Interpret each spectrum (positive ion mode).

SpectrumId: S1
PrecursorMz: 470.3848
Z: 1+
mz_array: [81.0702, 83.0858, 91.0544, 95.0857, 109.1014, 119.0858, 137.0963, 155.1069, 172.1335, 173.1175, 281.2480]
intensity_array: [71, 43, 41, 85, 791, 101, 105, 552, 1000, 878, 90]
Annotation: Composition C27H52NO5+; not identified further. RT 659 s.
Peak assignments: 81.0702 = C6H9+; 83.0858 = C6H11+; 91.0544 = C7H7+; 95.0857 = C7H11+; 109.1014 = C8H13+; 119.0858 = C9H11+; 137.0963 = C9H13O+; 155.1069 = C9H15O2+; 172.1335 = C9H18NO2+; 173.1175 = C9H17O3+; 281.2480 = C18H33O2+ loss of C9H19NO3

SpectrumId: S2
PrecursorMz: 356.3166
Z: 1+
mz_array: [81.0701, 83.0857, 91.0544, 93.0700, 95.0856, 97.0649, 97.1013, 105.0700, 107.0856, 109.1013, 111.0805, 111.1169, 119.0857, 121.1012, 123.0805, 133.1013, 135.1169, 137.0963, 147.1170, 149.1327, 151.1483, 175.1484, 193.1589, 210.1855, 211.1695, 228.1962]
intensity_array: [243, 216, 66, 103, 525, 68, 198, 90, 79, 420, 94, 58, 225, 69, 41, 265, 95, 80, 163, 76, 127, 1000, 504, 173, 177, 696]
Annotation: Composition C21H42NO3+; not identified further. RT 661 s.
Peak assignments: 81.0701 = C6H9+; 83.0857 = C6H11+; 91.0544 = C7H7+; 93.0700 = C7H9+; 95.0856 = C7H11+; 97.0649 = C6H9O+; 97.1013 = C7H13+; 105.0700 = C8H9+; 107.0856 = C8H11+; 109.1013 = C8H13+; 111.0805 = C7H11O+; 111.1169 = C8H15+; 119.0857 = C9H11+; 123.0805 = C8H11O+; 133.1013 = C10H13+; 135.1169 = C10H15+; 137.0963 = C9H13O+; 147.1170 = C11H15+; 149.1327 = C11H17+; 151.1483 = C11H19+; 175.1484 = C13H19+ loss of C8H23NO3; 193.1589 = C13H21O+ loss of C8H21NO2; 210.1855 = C13H24NO+ loss of C8H18O2; 211.1695 = C13H23O2+ loss of C8H19NO; 228.1962 = C13H26NO2+ loss of C8H16O

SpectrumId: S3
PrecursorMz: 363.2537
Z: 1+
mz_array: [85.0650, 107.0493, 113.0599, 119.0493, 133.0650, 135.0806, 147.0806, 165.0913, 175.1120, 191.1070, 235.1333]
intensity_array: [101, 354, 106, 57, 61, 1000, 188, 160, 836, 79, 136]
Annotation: Best ion formula, uncertain: C22H35O4+. RT 665 s.
Peak assignments: 85.0650 = C5H9O+; 107.0493 = C7H7O+; 113.0599 = C6H9O2+; 119.0493 = C8H7O+; 133.0650 = C9H9O+; 135.0806 = C9H11O+; 147.0806 = C10H11O+; 165.0913 = C10H13O2+ loss of C12H22O2; 175.1120 = C12H15O+ loss of C10H20O3; 191.1070 = C12H15O2+ loss of C10H20O2; 235.1333 = C14H19O3+ loss of C8H16O

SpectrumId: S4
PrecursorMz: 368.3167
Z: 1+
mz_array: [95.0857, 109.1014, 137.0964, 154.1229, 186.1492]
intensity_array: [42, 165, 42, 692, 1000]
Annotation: Ion C22H42NO3+, likely [M+H]+ of C22H41NO3; structure open. RT 667 s.
Peak assignments: 95.0857 = C7H11+; 109.1014 = C8H13+; 137.0964 = C9H13O+; 154.1229 = C9H16NO+; 186.1492 = C10H20NO2+ loss of C12H22O

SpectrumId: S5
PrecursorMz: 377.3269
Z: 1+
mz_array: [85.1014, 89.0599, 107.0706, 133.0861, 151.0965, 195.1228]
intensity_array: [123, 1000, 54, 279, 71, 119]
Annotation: Composition C21H45O5+; not identified further. Likely class: Organooxygen compounds. RT 669 s.
Peak assignments: 85.1014 = C6H13+; 107.0706 = C4H11O3+; 151.0965 = C6H15O4+; 195.1228 = C8H19O5+ loss of C13H26

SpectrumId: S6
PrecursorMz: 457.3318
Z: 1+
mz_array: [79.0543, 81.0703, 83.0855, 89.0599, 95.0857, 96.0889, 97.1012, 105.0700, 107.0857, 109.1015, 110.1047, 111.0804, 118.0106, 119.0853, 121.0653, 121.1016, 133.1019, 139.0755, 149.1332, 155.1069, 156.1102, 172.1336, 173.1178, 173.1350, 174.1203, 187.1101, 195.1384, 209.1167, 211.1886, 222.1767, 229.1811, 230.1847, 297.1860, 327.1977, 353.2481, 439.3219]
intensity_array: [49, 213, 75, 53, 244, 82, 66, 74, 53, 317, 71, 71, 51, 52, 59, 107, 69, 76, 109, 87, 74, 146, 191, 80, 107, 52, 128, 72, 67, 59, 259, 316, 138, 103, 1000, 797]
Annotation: Composition C29H45O4+; not identified further. RT 672 s.
Peak assignments: 79.0543 = C6H7+; 81.0703 = C6H9+; 83.0855 = C6H11+; 95.0857 = C7H11+; 97.1012 = C7H13+; 105.0700 = C8H9+; 107.0857 = C8H11+; 109.1015 = C8H13+; 111.0804 = C7H11O+; 119.0853 = C9H11+; 121.0653 = C8H9O+; 133.1019 = C10H13+; 139.0755 = C8H11O2+; 149.1332 = C11H17+; 155.1069 = C9H15O2+; 173.1178 = C9H17O3+; 195.1384 = C12H19O2+; 209.1167 = C12H17O3+; 229.1811 = C13H25O3+; 297.1860 = C20H25O2+ loss of C9H20O2; 353.2481 = C24H33O2+ loss of C5H12O2; 439.3219 = C29H43O3+ loss of H2O

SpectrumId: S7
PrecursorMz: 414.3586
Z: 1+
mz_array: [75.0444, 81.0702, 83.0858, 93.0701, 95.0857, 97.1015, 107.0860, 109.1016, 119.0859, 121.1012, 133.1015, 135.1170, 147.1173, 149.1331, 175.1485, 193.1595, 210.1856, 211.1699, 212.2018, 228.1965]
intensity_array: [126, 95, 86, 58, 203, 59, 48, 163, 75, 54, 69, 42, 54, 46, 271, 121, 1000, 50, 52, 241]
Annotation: Best ion formula, uncertain: C24H48NO4+. RT 675 s.
Peak assignments: 75.0444 = C3H7O2+; 81.0702 = C6H9+; 83.0858 = C6H11+; 93.0701 = C7H9+; 95.0857 = C7H11+; 97.1015 = C7H13+; 107.0860 = C8H11+; 109.1016 = C8H13+; 119.0859 = C9H11+; 133.1015 = C10H13+; 135.1170 = C10H15+; 147.1173 = C11H15+; 149.1331 = C11H17+; 175.1485 = C13H19+; 193.1595 = C13H21O+; 210.1856 = C13H24NO+; 211.1699 = C13H23O2+; 212.2018 = C13H26NO+; 228.1965 = C13H26NO2+ loss of C11H22O2

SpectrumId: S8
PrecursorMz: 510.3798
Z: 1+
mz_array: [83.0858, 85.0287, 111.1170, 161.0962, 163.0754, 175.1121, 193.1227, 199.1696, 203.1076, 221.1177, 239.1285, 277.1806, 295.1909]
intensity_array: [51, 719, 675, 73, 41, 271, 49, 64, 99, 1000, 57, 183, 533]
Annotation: Composition C29H52NO6+; not identified further. RT 677 s.
Peak assignments: 83.0858 = C6H11+; 85.0287 = C4H5O2+; 111.1170 = C8H15+; 161.0962 = C11H13O+; 163.0754 = C10H11O2+; 175.1121 = C12H15O+; 193.1227 = C12H17O2+; 199.1696 = C12H23O2+; 203.1076 = C13H15O2+; 221.1177 = C13H17O3+; 239.1285 = C13H19O4+; 277.1806 = C17H25O3+; 295.1909 = C17H27O4+

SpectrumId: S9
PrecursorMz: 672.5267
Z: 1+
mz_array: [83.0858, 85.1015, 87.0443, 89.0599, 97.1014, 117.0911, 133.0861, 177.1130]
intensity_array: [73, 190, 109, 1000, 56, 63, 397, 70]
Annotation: Ion C34H74NO11+, likely [M+NH4]+ of C34H70O11; structure open. RT 678 s.
Peak assignments: 83.0858 = C6H11+; 85.1015 = C6H13+; 87.0443 = C4H7O2+; 89.0599 = C4H9O2+; 97.1014 = C7H13+; 117.0911 = C6H13O2+; 133.0861 = C6H13O3+; 177.1130 = C8H17O4+

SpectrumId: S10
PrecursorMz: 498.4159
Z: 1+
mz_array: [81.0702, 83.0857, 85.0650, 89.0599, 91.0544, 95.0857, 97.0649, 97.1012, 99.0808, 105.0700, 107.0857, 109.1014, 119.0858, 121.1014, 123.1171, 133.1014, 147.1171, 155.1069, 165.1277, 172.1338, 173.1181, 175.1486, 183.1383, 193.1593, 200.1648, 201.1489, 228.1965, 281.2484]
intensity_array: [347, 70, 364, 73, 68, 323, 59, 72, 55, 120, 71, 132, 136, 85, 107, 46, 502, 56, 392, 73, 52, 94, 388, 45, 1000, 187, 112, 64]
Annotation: Best ion formula, uncertain: C29H56NO5+. RT 679 s.
Peak assignments: 81.0702 = C6H9+; 83.0857 = C6H11+; 85.0650 = C5H9O+; 91.0544 = C7H7+; 95.0857 = C7H11+; 97.0649 = C6H9O+; 97.1012 = C7H13+; 99.0808 = C6H11O+; 105.0700 = C8H9+; 107.0857 = C8H11+; 109.1014 = C8H13+; 119.0858 = C9H11+; 123.1171 = C9H15+; 133.1014 = C10H13+; 147.1171 = C11H15+; 155.1069 = C9H15O2+; 165.1277 = C11H17O+; 172.1338 = C9H18NO2+; 173.1181 = C9H17O3+; 175.1486 = C13H19+; 183.1383 = C11H19O2+; 193.1593 = C13H21O+; 200.1648 = C11H22NO2+; 201.1489 = C11H21O3+; 228.1965 = C13H26NO2+; 281.2484 = C18H33O2+

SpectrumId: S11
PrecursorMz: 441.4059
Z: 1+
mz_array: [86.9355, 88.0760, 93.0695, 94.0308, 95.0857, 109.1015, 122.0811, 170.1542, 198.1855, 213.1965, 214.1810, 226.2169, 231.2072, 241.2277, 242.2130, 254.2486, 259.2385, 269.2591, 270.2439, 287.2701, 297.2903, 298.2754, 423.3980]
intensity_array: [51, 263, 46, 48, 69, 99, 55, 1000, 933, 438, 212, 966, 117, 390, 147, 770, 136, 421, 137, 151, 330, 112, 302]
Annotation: Ion C26H53N2O3+, likely [M+H]+ of C26H52N2O3; structure open. RT 680 s.
Peak assignments: 88.0760 = C4H10NO+; 93.0695 = C7H9+; 95.0857 = C7H11+; 109.1015 = C8H13+; 122.0811 = C4H12NO3+; 170.1542 = C10H20NO+; 198.1855 = C12H24NO+; 213.1965 = C12H25N2O+; 214.1810 = C12H24NO2+; 226.2169 = C14H28NO+; 231.2072 = C12H27N2O2+; 241.2277 = C14H29N2O+; 254.2486 = C16H32NO+ loss of C10H21NO2; 259.2385 = C14H31N2O2+ loss of C12H22O; 269.2591 = C16H33N2O+ loss of C10H20O2; 270.2439 = C16H32NO2+ loss of C10H21NO; 287.2701 = C16H35N2O2+ loss of C10H18O; 297.2903 = C18H37N2O+ loss of C8H16O2; 298.2754 = C18H36NO2+ loss of C8H17NO

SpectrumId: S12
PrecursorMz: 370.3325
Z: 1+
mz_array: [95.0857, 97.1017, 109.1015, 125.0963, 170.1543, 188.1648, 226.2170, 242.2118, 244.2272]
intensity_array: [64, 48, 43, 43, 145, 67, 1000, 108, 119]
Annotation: Ion C22H44NO3+, likely [M+H]+ of C22H43NO3; structure open. RT 687 s.
Peak assignments: 95.0857 = C7H11+; 97.1017 = C7H13+; 109.1015 = C8H13+; 125.0963 = C8H13O+; 170.1543 = C10H20NO+; 188.1648 = C10H22NO2+ loss of C12H22O; 226.2170 = C14H28NO+ loss of C8H16O2; 242.2118 = C14H28NO2+ loss of C8H16O; 244.2272 = C14H30NO2+ loss of C8H14O

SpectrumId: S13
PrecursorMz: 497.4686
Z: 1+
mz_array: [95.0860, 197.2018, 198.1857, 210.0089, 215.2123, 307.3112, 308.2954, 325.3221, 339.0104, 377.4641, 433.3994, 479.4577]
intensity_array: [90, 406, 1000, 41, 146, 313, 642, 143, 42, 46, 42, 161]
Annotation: Ion C30H61N2O3+, likely [M+H]+ of C30H60N2O3; structure open. RT 690 s.
Peak assignments: 95.0860 = C7H11+; 197.2018 = C12H25N2+; 198.1857 = C12H24NO+; 215.2123 = C12H27N2O+; 307.3112 = C20H39N2+ loss of C10H22O3; 308.2954 = C20H38NO+ loss of C10H23NO2; 325.3221 = C20H41N2O+ loss of C10H20O2; 479.4577 = C30H59N2O2+ loss of H2O
Possible structures for C30H60N2O3 [M+H]+ (probability): N-[2-(decanoylamino)ethyl]-12-hydroxyoctadecanamide, CCCCCCCCCC(=O)NCCNC(=O)CCCCCCCCCCC(O)CCCCCC 48%; none of these 52%

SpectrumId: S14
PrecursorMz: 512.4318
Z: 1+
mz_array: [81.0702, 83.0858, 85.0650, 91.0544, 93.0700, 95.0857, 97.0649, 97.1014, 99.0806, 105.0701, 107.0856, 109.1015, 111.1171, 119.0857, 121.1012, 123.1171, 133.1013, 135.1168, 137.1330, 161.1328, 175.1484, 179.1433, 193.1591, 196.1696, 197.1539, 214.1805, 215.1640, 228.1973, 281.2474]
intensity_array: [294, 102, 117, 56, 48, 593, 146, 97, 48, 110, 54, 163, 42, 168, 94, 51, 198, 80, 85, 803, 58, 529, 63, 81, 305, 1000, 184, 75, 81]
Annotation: Composition C30H58NO5+; not identified further. RT 692 s.
Peak assignments: 81.0702 = C6H9+; 83.0858 = C6H11+; 85.0650 = C5H9O+; 91.0544 = C7H7+; 93.0700 = C7H9+; 95.0857 = C7H11+; 97.0649 = C6H9O+; 97.1014 = C7H13+; 99.0806 = C6H11O+; 105.0701 = C8H9+; 107.0856 = C8H11+; 109.1015 = C8H13+; 111.1171 = C8H15+; 119.0857 = C9H11+; 123.1171 = C9H15+; 133.1013 = C10H13+; 135.1168 = C10H15+; 137.1330 = C10H17+; 161.1328 = C12H17+; 175.1484 = C13H19+; 179.1433 = C12H19O+; 193.1591 = C13H21O+; 196.1696 = C12H22NO+; 197.1539 = C12H21O2+; 214.1805 = C12H24NO2+; 215.1640 = C12H23O3+; 281.2474 = C18H33O2+

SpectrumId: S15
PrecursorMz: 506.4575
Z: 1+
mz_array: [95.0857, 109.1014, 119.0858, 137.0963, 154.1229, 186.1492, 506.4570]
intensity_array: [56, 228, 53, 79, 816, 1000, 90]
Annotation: Composition C32H60NO3+; not identified further. RT 693 s.
Peak assignments: 95.0857 = C7H11+; 109.1014 = C8H13+; 119.0858 = C9H11+; 137.0963 = C9H13O+; 154.1229 = C9H16NO+; 186.1492 = C10H20NO2+; 506.4570 = C32H60NO3+ (precursor)

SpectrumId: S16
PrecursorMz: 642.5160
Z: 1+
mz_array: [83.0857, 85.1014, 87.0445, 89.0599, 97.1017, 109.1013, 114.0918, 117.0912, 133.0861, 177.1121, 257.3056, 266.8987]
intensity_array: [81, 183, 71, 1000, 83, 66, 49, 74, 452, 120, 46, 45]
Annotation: Ion C33H72NO10+, likely [M+NH4]+ of C33H68O10; structure open. RT 694 s.
Peak assignments: 83.0857 = C6H11+; 85.1014 = C6H13+; 87.0445 = C4H7O2+; 89.0599 = C4H9O2+; 97.1017 = C7H13+; 109.1013 = C8H13+; 117.0912 = C6H13O2+; 133.0861 = C6H13O3+; 177.1121 = C8H17O4+
Possible structures for C33H68O10 [M+NH4]+ (probability): CCCCCCCCCCCCCCCOCCOCCOCCOCCOCCOCCOCCOCCOCCO 51%; none of these 49%

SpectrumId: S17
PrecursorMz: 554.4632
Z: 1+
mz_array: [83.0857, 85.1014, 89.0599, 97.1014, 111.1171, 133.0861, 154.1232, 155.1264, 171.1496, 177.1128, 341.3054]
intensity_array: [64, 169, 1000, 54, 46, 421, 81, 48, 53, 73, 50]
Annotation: Ion C29H64NO8+, likely [M+NH4]+ of C29H60O8; structure open. Likely class: Organooxygen compounds. RT 694 s.
Peak assignments: 83.0857 = C6H11+; 85.1014 = C6H13+; 97.1014 = C7H13+; 111.1171 = C8H15+; 154.1232 = C9H16NO+
Possible structures for C29H60O8 [M+NH4]+ (probability): CCCCCCCCCCCCCCCOCCOCCOCCOCCOCCOCCOCCO 48%; none of these 52%

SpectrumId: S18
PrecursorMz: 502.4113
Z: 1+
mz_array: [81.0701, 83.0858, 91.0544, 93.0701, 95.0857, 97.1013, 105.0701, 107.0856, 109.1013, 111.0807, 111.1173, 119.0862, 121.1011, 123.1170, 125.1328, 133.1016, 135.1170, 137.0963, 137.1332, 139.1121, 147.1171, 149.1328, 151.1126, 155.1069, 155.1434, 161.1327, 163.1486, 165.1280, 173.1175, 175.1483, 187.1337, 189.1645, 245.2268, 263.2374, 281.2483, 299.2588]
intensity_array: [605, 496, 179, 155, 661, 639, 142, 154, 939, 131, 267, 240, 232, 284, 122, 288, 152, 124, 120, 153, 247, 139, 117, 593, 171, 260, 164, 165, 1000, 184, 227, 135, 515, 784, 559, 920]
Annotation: Ion C28H56NO6+, likely [M+NH4]+ of C28H52O6; structure open. RT 699 s.
Peak assignments: 81.0701 = C6H9+; 83.0858 = C6H11+; 91.0544 = C7H7+; 93.0701 = C7H9+; 95.0857 = C7H11+; 97.1013 = C7H13+; 105.0701 = C8H9+; 107.0856 = C8H11+; 109.1013 = C8H13+; 111.0807 = C7H11O+; 111.1173 = C8H15+; 119.0862 = C9H11+; 123.1170 = C9H15+; 125.1328 = C9H17+; 133.1016 = C10H13+; 135.1170 = C10H15+; 137.0963 = C9H13O+; 137.1332 = C10H17+; 139.1121 = C9H15O+; 147.1171 = C11H15+; 149.1328 = C11H17+; 151.1126 = C10H15O+; 155.1069 = C9H15O2+; 155.1434 = C10H19O+; 161.1327 = C12H17+; 163.1486 = C12H19+; 165.1280 = C11H17O+; 173.1175 = C9H17O3+; 175.1483 = C13H19+; 187.1337 = C10H19O3+; 189.1645 = C14H21+; 245.2268 = C18H29+; 263.2374 = C18H31O+; 281.2483 = C18H33O2+; 299.2588 = C18H35O3+

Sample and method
Source given for the study: environmental samples
MS platform: Q Exactive
Preparation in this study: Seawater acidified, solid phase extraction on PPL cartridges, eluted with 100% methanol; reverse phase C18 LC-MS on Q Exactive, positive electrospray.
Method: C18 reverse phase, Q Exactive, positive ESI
Extract: solid phase extraction (PPL), methanol
Material: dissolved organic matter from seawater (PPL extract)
Data set: Lab ETNP 2017 and 2018
